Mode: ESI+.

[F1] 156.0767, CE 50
44.0178 8
83.0602 19 C4H7N2+
93.0448 16 C5H5N2+
103.8712 7
110.0714 100 C5H8N3+
156.0761 10 C6H10N3O2+ precursor
ID: Ion C6H10N3O2+, likely [M+H]+ of C6H9N3O2; structure open. (p = 0.83). RT 18.1 min.
Chance of each structure for C6H9N3O2 [M+H]+: 0.37 histidine, NC(Cc1c[nH]cn1)C(=O)O; 0.63 something else

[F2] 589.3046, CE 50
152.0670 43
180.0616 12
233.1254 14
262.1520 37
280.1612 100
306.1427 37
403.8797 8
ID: No annotation. RT 17.0 min.

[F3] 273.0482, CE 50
60.0442 100 C2H6NO+
70.0287 32 C3H4NO+
76.8810 7
84.0807 9 C5H10N+
116.0341 67 C4H6NO3+
175.0711 16 C6H11N2O4+
ID: Ion C6H14N2O8P+, likely [M+H]+ of C6H13N2O8P; structure open. (p = 0.99). RT 15.6 min.
Chance of each structure for C6H13N2O8P [M+H]+: 0.13 NC(CO)C(=O)NC(COP(=O)(O)O)C(=O)O (in silico); 0.07 NC(COP(=O)(O)O)C(=O)NC(CO)C(=O)O (in silico); 0.80 something else

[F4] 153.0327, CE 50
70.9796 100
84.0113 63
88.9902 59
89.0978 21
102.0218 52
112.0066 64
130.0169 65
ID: No confident match or formula. RT 16.7 min.

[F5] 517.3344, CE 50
56.0495 3
70.0652 4
84.0443 6 C4H6NO+
84.0807 100 C5H10N+
86.0964 12 C5H12N+
101.1077 4
129.1022 35 C6H13N2O+
130.0866 8 C6H12NO2+
147.1133 5 C6H15N2O2+
152.1432 3
197.1656 4 C11H21N2O+
224.1749 2
240.1347 4
258.1447 12 C11H20N3O4+
276.1562 7
389.2401 4
517.3366 5 C23H45N6O7+ precursor
ID: Ion C23H45N6O7+, likely [M+H]+ of C23H44N6O7; structure open. (p = 0.99). RT 15.4 min.

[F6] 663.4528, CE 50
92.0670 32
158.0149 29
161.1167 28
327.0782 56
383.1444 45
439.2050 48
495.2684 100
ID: No annotation. RT 18.4 min.

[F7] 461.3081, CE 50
53.9262 7
60.0448 10 C2H6NO+
72.0811 13 C4H10N+
84.0807 97 C5H10N+
129.1022 100 C6H13N2O+
130.0872 15
147.1133 16 C6H15N2O2+
196.8630 8
216.1347 20 C9H18N3O3+
246.1804 16 C11H24N3O3+
272.9556 8
315.2041 11
ID: Ion C20H41N6O6+, likely [M+H]+ of C20H40N6O6; structure open. Likely class: Polypeptides. (p = 0.99). RT 16.3 min.
Chance of each structure for C20H40N6O6 [M+H]+: 0.19 CC(C)C(NC(=O)C(CCCCN)NC(=O)C(N)CO)C(=O)NC(CCCCN)C(=O)O (in silico); 0.81 something else

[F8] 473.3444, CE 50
70.0654 4 C4H8N+
72.0807 24 C4H10N+
81.9727 3
84.0807 100 C5H10N+
86.0964 3
101.1080 3
111.0921 3
129.1024 46 C6H13N2O+
130.0865 6 C6H12NO2+
138.1276 4 C9H16N+
147.1128 13 C6H15N2O2+
168.8526 3
183.1494 10 C10H19N2O+
228.1706 5 C11H22N3O2+
246.1811 13 C11H24N3O3+
299.2405 3
327.2373 3
342.7700 3
345.2482 4
449.8929 3
473.3467 4 C22H45N6O5+ precursor
ID: Ion C22H45N6O5+, likely [M+H]+ of C22H44N6O5; structure open. Likely class: Polypeptides. (p = 0.99). RT 15.3 min.
Chance of each structure for C22H44N6O5 [M+H]+: 0.21 CC(C)C(NC(=O)C(N)CCCCN)C(=O)NC(C(=O)NC(CCCCN)C(=O)O)C(C)C (in silico); 0.79 something else

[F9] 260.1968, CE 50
69.0056 14
78.0439 13
84.0805 100 C5H10N+
86.0961 25 C5H12N+
93.9706 15
119.1202 14
147.1130 16 C6H15N2O2+
ID: Ion C12H26N3O3+, likely [M+H]+ of C12H25N3O3; structure open. (p = 0.95). RT 18.3 min.
Chance of each structure for C12H25N3O3 [M+H]+: 0.04 leucyllysine, CC(C)CC(N)C(=O)NC(CCCCN)C(=O)O; 0.03 H-Lys-Leu-OH, CC(C)CC(NC(=O)C(N)CCCCN)C(=O)O; 0.03 Lysyl-Isoleucine, CCC(C)C(NC(=O)C(N)CCCCN)C(=O)O; 0.90 something else

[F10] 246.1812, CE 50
55.0542 14 C4H7+
72.0807 85 C4H10N+
84.0807 100 C5H10N+
86.0963 3 C5H12N+
129.1023 18 C6H13N2O+
130.0862 42 C6H12NO2+
147.1129 34 C6H15N2O2+
246.1817 5 C11H24N3O3+ precursor
ID: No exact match. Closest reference: Lysyl-Isoleucine, CCC(C)C(NC(=O)C(N)CCCCN)C(=O)O ([M+H]+ 260.1969), shifted by -14.0157 (-CH2). Likely C11H23N3O3, observed as [M+H]+. The scaffold is a hypothesis. RT 16.0 min.

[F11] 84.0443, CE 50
42.0338 14 C2H4N+
56.0495 100 C3H6N+
84.0442 86 C4H6NO+ precursor
ID: Composition C4H6NO+; not identified further. (p = 1.00). RT 18.3 min.

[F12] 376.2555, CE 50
74.0600 7 C3H8NO+
84.0807 100 C5H10N+
91.9360 5
129.1021 48 C6H13N2O+
130.0860 5 C6H12NO2+
140.1622 6
ID: Ion C16H34N5O5+, likely [M+H]+ of C16H33N5O5; structure open. (p = 0.99). RT 17.3 min.
Chance of each structure for C16H33N5O5 [M+H]+: 0.21 lysylthreonyllysine, CC(O)C(NC(=O)C(N)CCCCN)C(=O)NC(CCCCN)C(=O)O; 0.06 threonyllysyllysine, CC(O)C(N)C(=O)NC(CCCCN)C(=O)NC(CCCCN)C(=O)O; 0.73 something else

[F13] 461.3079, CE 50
72.0809 17 C4H10N+
84.0808 99 C5H10N+
98.9261 9
126.0992 9
129.1022 100 C6H13N2O+
130.0858 10 C6H12NO2+
147.1131 11 C6H15N2O2+
216.1355 9
315.2043 10
ID: Ion C20H41N6O6+, likely [M+H]+ of C20H40N6O6; structure open. Likely class: Polypeptides. (p = 0.99). RT 16.0 min.
Chance of each structure for C20H40N6O6 [M+H]+: 0.19 CC(C)C(NC(=O)C(CCCCN)NC(=O)C(N)CO)C(=O)NC(CCCCN)C(=O)O (in silico); 0.81 something else

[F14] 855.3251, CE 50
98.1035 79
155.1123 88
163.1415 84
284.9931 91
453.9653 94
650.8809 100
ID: Unassigned. RT 15.9 min.

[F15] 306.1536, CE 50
169.0959 21 C6H11N5O+•
178.0589 100 C6H9N3NaO2+
186.9034 19
306.1523 27 C12H21N5NaO3+ precursor
ID: Ion C12H21N5NaO3+, likely [M+Na]+ of C12H21N5O3; structure open. Another ion of the same compound would help confirm this. (p = 0.93). RT 16.6 min.

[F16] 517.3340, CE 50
56.0494 2
84.0807 100 C5H10N+
86.0964 8 C5H12N+
101.1072 4 C5H13N2+
129.1022 23 C6H13N2O+
197.1646 3
257.1970 3
370.2799 3
389.2405 3
ID: Composition C23H45N6O7+; not identified further. (p = 1.00). RT 16.0 min.

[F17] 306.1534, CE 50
152.0673 41 C6H11NNaO2+
169.0950 21 C6H14N2NaO2+
178.0591 100 C6H9N3NaO2+
180.0622 24
228.7871 10
233.1253 12 C11H18N2NaO2+
234.8378 10
235.1411 10 C11H20N2NaO2+
262.1501 13
280.1624 32
302.3008 10
306.1540 23 C12H21N5NaO3+ precursor
ID: Ion C12H21N5NaO3+, likely [M+Na]+ of C12H21N5O3; structure open. Likely class: Carboxylic acids and derivatives. (p = 0.97). RT 17.0 min.
Chance of each structure for C12H21N5O3 [M+Na]+: 0.28 lysylhistidine, NCCCCC(N)C(=O)NC(Cc1cnc[nH]1)C(=O)O; 0.06 Histidinyl-Lysine, NCCCCC(NC(=O)C(N)Cc1c[nH]cn1)C(=O)O; 0.66 something else

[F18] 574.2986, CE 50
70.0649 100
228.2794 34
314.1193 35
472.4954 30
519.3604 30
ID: Not annotated. RT 16.0 min.

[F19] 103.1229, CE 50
41.0387 3
69.0698 9
77.0388 3
86.0964 100 C5H12N+
ID: Cadaverine, NCCCCCN; C5H14N2, [M+H]+. No standard was run. Likely class: Organonitrogen compounds. (p = 0.91). RT 15.6 min.
Chance of each structure for C5H14N2 [M+H]+: 0.91 Cadaverine, NCCCCCN; 0.09 something else

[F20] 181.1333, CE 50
70.0651 100 C4H8N+
84.0441 38 C4H6NO+
153.1388 76 C9H17N2+
181.1342 48 C10H17N2O+ precursor
ID: Composition C10H17N2O+; not identified further. (p = 1.00). RT 17.9 min.

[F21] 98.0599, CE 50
44.9237 31
70.0651 100 C4H8N+
88.0230 32
92.8796 27
98.0601 53 C5H8NO+ precursor
ID: Composition C5H8NO+; not identified further. (p = 0.95). RT 17.7 min.
Chance of each structure for C5H9NO2 [M+H-H2O]+: 0.14 Proline, O=C(O)C1CCCN1; 0.86 something else

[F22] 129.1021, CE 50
46.0283 7 CH4NO+
68.9981 7
83.0603 9 C4H7N2+
84.0807 100 C5H10N+
105.8921 7
129.1025 16 C6H13N2O+ precursor
ID: Composition C6H13N2O+; not identified further. May be an in-source fragment. (p = 1.00). RT 17.3 min.

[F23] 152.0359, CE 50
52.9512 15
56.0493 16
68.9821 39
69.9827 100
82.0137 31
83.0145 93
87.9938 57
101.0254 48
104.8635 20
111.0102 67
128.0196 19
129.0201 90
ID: Unknown. RT 16.8 min.

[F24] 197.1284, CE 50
70.0651 99 C4H8N+
84.0443 43 C4H6NO+
98.0601 100 C5H8NO+
113.9865 34
119.0361 32 C7H5NO+•
197.1287 50 C10H17N2O2+ precursor
ID: Composition C10H17N2O2+; not identified further. May be an in-source fragment. (p = 0.94). RT 15.2 min.

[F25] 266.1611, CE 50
81.0448 2
82.0525 2
83.0604 8 C4H7N2+
84.0807 20 C5H10N+
93.0446 6 C5H5N2+
110.0712 100 C5H8N3+
129.1021 14 C6H13N2O+
248.1509 3
249.1349 7 C12H17N4O2+
266.1613 4 C12H20N5O2+ precursor
ID: Composition C12H20N5O2+; not identified further. Likely class: Carboxylic acids and derivatives. (p = 0.95). RT 16.6 min.

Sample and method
Species: Escherichia coli
Instrument: Thermo Orbitrap Exploris 240
Material: culture supernatant
Dose: 4x MIC
Time: 4 h
Strain: clinical isolate
Study: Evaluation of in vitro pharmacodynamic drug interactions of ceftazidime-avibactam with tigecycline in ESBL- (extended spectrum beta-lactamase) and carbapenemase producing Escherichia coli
